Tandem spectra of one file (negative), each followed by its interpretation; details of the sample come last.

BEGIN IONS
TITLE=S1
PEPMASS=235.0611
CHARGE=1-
191.0715 100 C11H11O3-
235.0611 20 precursor
149.0609 16 C9H9O2-
202.0788 6
END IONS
Likely formula C12H12O5 ([M-H]-, ion C12H11O5-).

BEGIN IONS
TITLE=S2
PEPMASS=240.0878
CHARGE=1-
152.0718 100 C8H10NO2-
240.0883 45 precursor
178.0873 32 C10H12NO2-
152.1076 22 C9H14NO-
196.0616 11 C9H10NO4-
123.0815 9 C8H11O-
139.0401 6 C7H7O3-
202.0788 5
87.0087 5 C3H3O3-
END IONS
The ion is C11H14NO5-.

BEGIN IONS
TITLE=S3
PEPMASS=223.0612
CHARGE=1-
223.0613 100 precursor
179.0713 29 C10H11O3-
137.0608 27 C8H9O2-
202.0788 5
109.0295 4 C6H5O2-
END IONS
Likely formula C11H12O5 ([M-H]-, ion C11H11O5-).

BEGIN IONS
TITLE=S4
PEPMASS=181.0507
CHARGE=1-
181.0507 100 precursor
101.0244 49 C4H5O3-
89.0244 46 C3H5O3-
59.0139 36 C2H3O2-
71.0138 36 C3H3O2-
137.0607 28 C8H9O2-
163.0611 20
119.0348 12
85.0294 10 C4H5O2-
73.0294 8 C3H5O2-
113.0244 5 C5H5O3-
131.0345 4 C5H7O4-
149.0453 4
163.0405 3 C9H7O3-
97.0297 3 C5H5O2-
93.0710 3 C7H9-
179.0560 2
87.0086 2 C3H3O3-
115.0405 2 C5H7O3-
44.9982 2
72.9932 2
83.0142 2
END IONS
The ion is C9H9O4-.

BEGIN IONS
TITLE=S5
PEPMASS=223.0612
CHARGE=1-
181.0508 100 C9H9O4-
223.0612 21 precursor
182.0539 9
179.0561 4
END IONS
Likely formula C11H12O5 ([M-H]-, ion C11H11O5-).

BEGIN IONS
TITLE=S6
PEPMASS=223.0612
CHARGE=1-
223.0613 100 precursor
179.0713 27 C10H11O3-
137.0608 23 C8H9O2-
202.0788 5
109.0294 4 C6H5O2-
205.0505 2 C11H9O4-
107.0503 2 C7H7O-
END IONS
The ion is C11H11O5-.

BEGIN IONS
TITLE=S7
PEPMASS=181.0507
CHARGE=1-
101.0244 100 C4H5O3-
89.0244 93 C3H5O3-
59.0139 74 C2H3O2-
71.0138 64 C3H3O2-
163.0611 40
119.0350 23
85.0294 19 C4H5O2-
73.0296 15 C3H5O2-
137.0607 11 C8H9O2-
113.0243 11 C5H5O3-
131.0352 9 C5H7O4-
149.0456 5
83.0138 4 C4H3O2-
115.0400 4 C5H7O3-
179.0560 4
57.0345 4
55.0190 4
97.0295 4
44.9981 3
END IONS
The ion is C9H9O4-.

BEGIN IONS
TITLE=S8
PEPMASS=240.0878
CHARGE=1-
152.0717 100 C8H10NO2-
240.0873 45 precursor
178.0873 32 C10H12NO2-
202.0788 25
152.1076 21 C9H14NO-
END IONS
Likely formula C11H15NO5 ([M-H]-, ion C11H14NO5-).
Possible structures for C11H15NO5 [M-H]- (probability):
- C=C1C(C(=O)O)=NC(C(C(=O)O)C(C)O)C1C 7%
- CC(O)C1C(=O)N2C(C(=O)O)=C(CO)C(C)C12 7%
- not listed 86%
